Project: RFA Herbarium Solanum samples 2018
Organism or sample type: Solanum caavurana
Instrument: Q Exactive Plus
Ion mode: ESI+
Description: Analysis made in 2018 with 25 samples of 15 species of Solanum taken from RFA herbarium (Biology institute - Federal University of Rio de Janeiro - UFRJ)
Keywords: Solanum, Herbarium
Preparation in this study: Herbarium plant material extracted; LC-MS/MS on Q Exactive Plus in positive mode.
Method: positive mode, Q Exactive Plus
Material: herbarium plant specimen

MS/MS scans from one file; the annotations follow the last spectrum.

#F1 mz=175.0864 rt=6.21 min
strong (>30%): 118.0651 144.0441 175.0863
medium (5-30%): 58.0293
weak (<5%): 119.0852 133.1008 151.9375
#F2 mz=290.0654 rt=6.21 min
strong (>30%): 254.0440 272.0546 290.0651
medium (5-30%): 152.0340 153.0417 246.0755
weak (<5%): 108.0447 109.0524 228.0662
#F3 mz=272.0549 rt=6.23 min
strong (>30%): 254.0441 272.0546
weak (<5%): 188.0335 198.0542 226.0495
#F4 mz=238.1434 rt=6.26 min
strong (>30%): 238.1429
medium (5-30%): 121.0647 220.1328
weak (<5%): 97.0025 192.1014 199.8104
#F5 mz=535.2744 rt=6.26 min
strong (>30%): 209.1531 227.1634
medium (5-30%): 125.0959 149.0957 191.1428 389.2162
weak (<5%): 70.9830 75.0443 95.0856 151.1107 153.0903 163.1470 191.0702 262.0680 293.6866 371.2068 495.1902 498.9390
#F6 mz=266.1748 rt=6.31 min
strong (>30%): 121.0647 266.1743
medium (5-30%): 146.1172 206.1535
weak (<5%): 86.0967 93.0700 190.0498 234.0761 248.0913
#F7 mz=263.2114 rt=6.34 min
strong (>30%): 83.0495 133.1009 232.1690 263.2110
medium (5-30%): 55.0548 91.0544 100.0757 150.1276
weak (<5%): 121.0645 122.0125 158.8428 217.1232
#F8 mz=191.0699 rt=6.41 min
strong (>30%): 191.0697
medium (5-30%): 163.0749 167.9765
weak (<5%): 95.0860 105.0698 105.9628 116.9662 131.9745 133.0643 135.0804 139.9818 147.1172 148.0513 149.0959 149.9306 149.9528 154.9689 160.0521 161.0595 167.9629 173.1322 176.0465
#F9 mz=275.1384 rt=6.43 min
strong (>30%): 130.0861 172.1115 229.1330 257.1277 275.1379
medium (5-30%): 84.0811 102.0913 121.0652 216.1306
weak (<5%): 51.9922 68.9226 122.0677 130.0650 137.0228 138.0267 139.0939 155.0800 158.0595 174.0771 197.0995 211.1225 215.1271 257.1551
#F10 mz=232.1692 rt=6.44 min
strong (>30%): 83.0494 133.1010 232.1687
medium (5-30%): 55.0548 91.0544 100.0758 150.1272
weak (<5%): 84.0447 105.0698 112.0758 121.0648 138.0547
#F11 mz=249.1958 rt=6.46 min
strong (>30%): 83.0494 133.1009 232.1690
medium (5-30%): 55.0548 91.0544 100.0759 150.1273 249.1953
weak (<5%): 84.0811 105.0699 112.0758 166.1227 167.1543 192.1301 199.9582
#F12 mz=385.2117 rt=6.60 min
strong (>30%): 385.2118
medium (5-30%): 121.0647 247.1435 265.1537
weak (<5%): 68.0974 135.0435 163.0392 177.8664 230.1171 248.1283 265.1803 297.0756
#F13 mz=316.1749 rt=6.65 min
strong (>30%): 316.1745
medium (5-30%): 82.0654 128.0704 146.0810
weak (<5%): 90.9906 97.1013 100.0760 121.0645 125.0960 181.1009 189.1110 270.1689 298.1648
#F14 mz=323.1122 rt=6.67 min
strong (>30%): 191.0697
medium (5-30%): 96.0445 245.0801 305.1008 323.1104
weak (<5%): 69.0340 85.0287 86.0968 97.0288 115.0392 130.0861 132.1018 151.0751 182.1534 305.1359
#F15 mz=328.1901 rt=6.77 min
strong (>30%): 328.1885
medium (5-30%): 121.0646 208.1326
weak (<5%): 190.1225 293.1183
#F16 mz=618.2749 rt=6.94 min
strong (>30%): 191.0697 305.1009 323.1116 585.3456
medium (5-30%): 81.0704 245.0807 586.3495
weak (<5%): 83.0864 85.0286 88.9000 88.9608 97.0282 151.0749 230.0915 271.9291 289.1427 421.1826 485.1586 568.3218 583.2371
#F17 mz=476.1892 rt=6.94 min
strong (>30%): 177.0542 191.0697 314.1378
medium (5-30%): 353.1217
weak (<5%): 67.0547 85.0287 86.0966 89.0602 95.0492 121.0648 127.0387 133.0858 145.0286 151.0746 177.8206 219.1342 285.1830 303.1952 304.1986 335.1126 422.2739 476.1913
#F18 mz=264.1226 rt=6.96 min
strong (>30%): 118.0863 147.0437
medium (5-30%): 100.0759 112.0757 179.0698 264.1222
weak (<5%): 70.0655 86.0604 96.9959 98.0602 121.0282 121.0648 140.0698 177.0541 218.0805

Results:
F1 (175.0864): Likely formula C10H10N2O ([M+H]+, ion C10H11N2O+). Confidence 0.97.
Candidates for C10H10N2O [M+H]+, with the chance of each: N-methyl-1H-indole-2-carboxamide, CNC(=O)c1cc2ccccc2[nH]1: 44%; none of these: 56%
Assigned peaks: m/z 58.0293 C2H4NO+ loss of C8H7N; m/z 118.0651 C8H8N+ loss of C2H3NO; m/z 144.0441 C9H6NO+ loss of CH5N; m/z 175.0863 C10H11N2O+ precursor
F2 (290.0654): Likely formula C14H11NO6 ([M+H]+, ion C14H12NO6+).
Candidates for C14H11NO6 [M+H]+, with the chance of each: 5-(3-carboxy-4-hydroxyanilino)-2-hydroxybenzoic acid, O=C(O)c1cc(Nc2ccc(O)c(C(=O)O)c2)ccc1O: 39%; 3-(5-carboxy-2-hydroxyanilino)-4-hydroxybenzoic acid, O=C(O)c1ccc(O)c(Nc2cc(C(=O)O)ccc2O)c1: 5%; none of these: 56%
Assigned peaks: m/z 152.0340 C7H6NO3+ loss of C7H6O3; m/z 246.0755 C13H12NO4+ loss of CO2; m/z 254.0440 C14H8NO4+ loss of 2 H2O; m/z 272.0546 C14H10NO5+ loss of H2O; m/z 290.0651 C14H12NO6+ precursor
F3 (272.0549): Likely formula C14H9NO5 ([M+H]+, ion C14H10NO5+).
Assigned peaks: m/z 254.0441 C14H8NO4+ loss of H2O; m/z 272.0546 C14H10NO5+ precursor
F4 (238.1434): Likely formula C13H19NO3 ([M+H]+, ion C13H20NO3+).
Candidates for C13H19NO3 [M+H]+, with the chance of each: 3-hydroxypentanoyl tyramine, CCC(O)CC(=O)NCCc1ccc(O)cc1: 30%; 4-hydroxy-N-[2-(4-hydroxyphenyl)ethyl]pentanamide, CC(O)CCC(=O)NCCc1ccc(O)cc1: 22%; none of these: 48%
Assigned peaks: m/z 121.0647 C8H9O+ loss of C5H11NO2; m/z 192.1014 C11H14NO2+ loss of C2H6O; m/z 220.1328 C13H18NO2+ loss of H2O; m/z 238.1429 C13H20NO3+ precursor
F5 (535.2744): Likely formula C25H42O12 ([M+H]+, ion C25H43O12+). Confidence 0.96.
Candidates for C25H42O12 [M+H]+, with the chance of each: 7,8-Dihydrovomifoliol 9-[rhamnosyl-(1->6)-glucoside], CC1=CC(=O)CC(C)(C)C1(O)CCC(C)OC1OC(COC2OC(C)C(O)C(O)C2O)C(O)C(O)C1O: 6%; CC1=CC(=O)C(O)C(C)(C)C1CCC(C)OC1OC(COC2OC(C)C(O)C(O)C2O)C(O)C(O)C1O: 5%; none of these: 89%
Assigned peaks: m/z 125.0959 C8H13O+; m/z 149.0957 C10H13O+; m/z 191.1428 C13H19O+; m/z 209.1531 C13H21O2+; m/z 227.1634 C13H23O3+; m/z 371.2068 C19H31O7+ loss of C6H12O5; m/z 389.2162 C19H33O8+ loss of C6H10O4
F6 (266.1748): Ion formula C15H24NO3+; adduct and structure open.
Assigned peaks: m/z 86.0967 C5H12N+ loss of C10H12O3; m/z 121.0647 C8H9O+ loss of C7H15NO2; m/z 146.1172 C7H16NO2+ loss of C8H8O; m/z 206.1535 C13H20NO+ loss of C2H4O2; m/z 266.1743 C15H24NO3+ precursor
F7 (263.2114): Level 4: C16H27N2O+.
Assigned peaks: m/z 55.0548 C4H7+; m/z 83.0495 C5H7O+ loss of C11H20N2; m/z 91.0544 C7H7+ loss of C9H20N2O; m/z 100.0757 C5H10NO+ loss of C11H17N; m/z 121.0645 C8H9O+ loss of C8H18N2; m/z 133.1009 C10H13+ loss of C6H14N2O; m/z 150.1276 C10H16N+ loss of C6H11NO; m/z 232.1690 C15H22NO+ loss of CH5N; m/z 263.2110 C16H27N2O+ precursor
F8 (191.0699): [M+H-H2O]+ of C11H12O4: 3,4-Dimethoxycinnamic acid, COc1ccc(C=CC(=O)O)cc1OC. Class: Cinnamic acids and derivatives. Confidence 0.93.
Candidates for C11H12O4 [M+H-H2O]+, with the chance of each: 3,4-Dimethoxycinnamic acid, COc1ccc(C=CC(=O)O)cc1OC: 93%; none of these: 7%
Assigned peaks: m/z 105.0698 C8H9+ loss of C3H2O3; m/z 133.0643 C9H9O+ loss of C2H2O2; m/z 148.0513 C9H8O2+•; m/z 160.0521 C10H8O2+•; m/z 161.0595 C10H9O2+ loss of CH2O; m/z 163.0749 C10H11O2+ loss of CO; m/z 176.0465 C10H8O3+•; m/z 191.0697 C11H11O3+ precursor
F9 (275.1384): Likely formula C15H18N2O3 ([M+H]+, ion C15H19N2O3+).
Candidates for C15H18N2O3 [M+H]+, with the chance of each: CC(C)C(NCC(=O)c1c[nH]c2ccccc12)C(=O)O (in silico): 12%; none of these: 88%
Assigned peaks: m/z 84.0811 C5H10N+ loss of C10H9NO3; m/z 102.0913 C5H12NO+ loss of C10H7NO2; m/z 121.0652 C8H9O+ loss of C7H10N2O2; m/z 130.0861 C6H12NO2+ loss of C9H7NO; m/z 172.1115 C12H14N+ loss of C3H5NO3; m/z 229.1330 C14H17N2O+ loss of CH2O2; m/z 257.1277 C15H17N2O2+ loss of H2O; m/z 275.1379 C15H19N2O3+ precursor
F10 (232.1692): Ion formula C15H22NO+; adduct and structure open. Confidence 0.99. Co-elutes with F11, which gives this ion as a fragment: possibly formed in the source.
Assigned peaks: m/z 55.0548 C4H7+ loss of C11H15NO; m/z 83.0494 C5H7O+ loss of C10H15N; m/z 91.0544 C7H7+ loss of C8H15NO; m/z 100.0758 C5H10NO+ loss of C10H12; m/z 133.1010 C10H13+ loss of C5H9NO; m/z 150.1272 C10H16N+ loss of C5H6O; m/z 232.1687 C15H22NO+ precursor
F11 (249.1958): Tentative composition C15H25N2O+. Confidence 0.71.
Assigned peaks: m/z 55.0548 C4H7+ loss of C11H18N2O; m/z 83.0494 C5H7O+ loss of C10H18N2; m/z 91.0544 C7H7+ loss of C8H18N2O; m/z 100.0759 C5H10NO+ loss of C10H15N; m/z 133.1009 C10H13+ loss of C5H12N2O; m/z 150.1273 C10H16N+ loss of C5H9NO; m/z 232.1690 C15H22NO+ loss of NH3; m/z 249.1953 C15H25N2O+ precursor
F12 (385.2117): Tentative composition C22H29N2O4+.
Assigned peaks: m/z 121.0647 C8H9O+; m/z 247.1435 C14H19N2O2+ loss of C8H10O2; m/z 248.1283 C14H18NO3+ loss of C8H11NO; m/z 265.1537 C14H21N2O3+ loss of C8H8O; m/z 385.2118 C22H29N2O4+ precursor
F13 (316.1749): Likely formula C15H25NO6 ([M+H]+, ion C15H26NO6+). Class: Carboxylic acids and derivatives. Confidence 0.87.
Assigned peaks: m/z 82.0654 C5H8N+; m/z 100.0760 C5H10NO+; m/z 121.0645 C8H9O+ loss of C7H17NO5; m/z 125.0960 C8H13O+ loss of C7H13NO5; m/z 128.0704 C6H10NO2+ loss of C9H16O4; m/z 146.0810 C6H12NO3+ loss of C9H14O3; m/z 298.1648 C15H24NO5+ loss of H2O; m/z 316.1745 C15H26NO6+ precursor
F14 (323.1122): Ion formula C16H19O7+; adduct and structure open. Confidence 0.96.
Assigned peaks: m/z 191.0697 C11H11O3+ loss of C5H8O4; m/z 245.0801 C14H13O4+ loss of C2H6O3; m/z 305.1008 C16H17O6+ loss of H2O; m/z 323.1104 C16H19O7+ precursor
F15 (328.1901): Ion formula C20H26NO3+; adduct and structure open.
Assigned peaks: m/z 121.0646 C8H9O+; m/z 208.1326 C12H18NO2+ loss of C8H8O; m/z 328.1885 C20H26NO3+ precursor
F16 (618.2749): Likely formula C28H40O14 ([M+NH4]+, ion C28H44NO14+). Confidence 0.97.
Assigned peaks: m/z 81.0704 C6H9+; m/z 191.0697 C11H11O3+; m/z 245.0807 C14H13O4+; m/z 305.1009 C16H17O6+; m/z 323.1116 C16H19O7+; m/z 583.2371 C28H39O13+ loss of H2O + NH3
F17 (476.1892): Likely formula C24H29NO9 ([M+H]+, ion C24H30NO9+). Class: Organooxygen compounds. Confidence 0.94.
Candidates for C24H29NO9 [M+H]+, with the chance of each: COc1cc(C=CC(=O)NCCc2ccc(O)cc2)ccc1OC1OC(CO)C(O)C(O)C1O: 47%; N-feruloyl tyramine-4-O-glucoside, COc1cc(C=CC(=O)NCCc2ccc(OC3OC(CO)C(O)C(O)C3O)cc2)ccc1O: 30%; none of these: 23%
Assigned peaks: m/z 67.0547 C5H7+; m/z 95.0492 C6H7O+; m/z 121.0648 C8H9O+; m/z 177.0542 C10H9O3+; m/z 191.0697 C11H11O3+; m/z 314.1378 C18H20NO4+ loss of C6H10O5; m/z 353.1217 C17H21O8+ loss of C7H9NO; m/z 476.1913 C24H30NO9+ precursor
F18 (264.1226): Likely formula C14H17NO4 ([M+H]+, ion C14H18NO4+).
Candidates for C14H17NO4 [M+H]+, with the chance of each: CN(CCCC(=O)O)C(=O)C=Cc1ccc(O)cc1: 24%; none of these: 76%
Assigned peaks: m/z 100.0759 C5H10NO+ loss of C9H8O3; m/z 112.0757 C6H10NO+ loss of C8H8O3; m/z 118.0863 C5H12NO2+ loss of C9H6O2; m/z 121.0648 C8H9O+ loss of C6H9NO3; m/z 140.0698 C7H10NO2+ loss of C7H8O2; m/z 147.0437 C9H7O2+ loss of C5H11NO2; m/z 179.0698 C10H11O3+ loss of C4H7NO; m/z 264.1222 C14H18NO4+ precursor
